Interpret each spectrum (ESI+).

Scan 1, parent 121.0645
62.9294 ... 194, 65.0389 ... 110 [C5H5+ (loss of C3H4O)], 79.0543 ... 66 [C6H7+ (loss of C2H2O)], 81.0448 ... 139, 84.9597 ... 457, 91.0542 ... 267 [C7H7+ (loss of CH2O)], 93.0699 ... 517 [C7H9+ (loss of CO)], 97.0077 ... 120, 102.9702 ... 73, 103.0542 ... 1000 [C8H7+ (loss of H2O)], 104.0576 ... 151, 105.0696 ... 90, 111.0439 ... 104, 121.0648 ... 591 [C8H9O+ precursor]
Result: The ion is C8H9O+. May be an in-source fragment. Retention time: 0.8 min.

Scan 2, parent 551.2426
52.9701 ... 52, 123.9182 ... 68, 236.1001 ... 466 [C9H15N3NaO3+], 264.0970 ... 100 [C12H14N3O4+], 282.1045 ... 82 [C7H16N5O7+], 307.1378 ... 381, 353.1436 ... 105 [C13H22N4NaO6+], 388.1515 ... 77, 450.1955 ... 374 [C18H29N5NaO7+], 489.2405 ... 271, 535.5891 ... 69, 551.2419 ... 1000 [C22H36N6NaO9+ precursor]
Result: Likely formula C22H36N6O9 ([M+Na]+, ion C22H36N6NaO9+). Another ion of the same compound would help confirm this. Retention time: 0.8 min.

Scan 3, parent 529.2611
70.0654 ... 685 [C4H8N+], 84.0439 ... 141 [C4H6NO+], 86.0599 ... 103 [C4H8NO+], 101.0710 ... 687 [C4H9N2O+], 114.0549 ... 491 [C5H8NO2+], 131.0817 ... 80 [C5H11N2O2+], 141.1015 ... 47 [C7H13N2O+], 199.1072 ... 52 [C9H15N2O3+], 214.1188 ... 48 [C9H16N3O3+], 217.1184 ... 1000 [C9H17N2O4+], 222.8459 ... 48, 242.1131 ... 925 [C10H16N3O4+], 312.2179 ... 51, 313.1496 ... 209
Result: Likely formula C22H36N6O9 ([M+H]+, ion C22H37N6O9+). Retention time: 0.8 min.

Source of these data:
Organism: Homo sapiens
Acquired on: Q Exactive
Preparation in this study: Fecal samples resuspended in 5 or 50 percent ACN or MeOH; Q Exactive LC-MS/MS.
Extract: 5% methanol
Material: feces
Data set: Fecal characterization test dataset
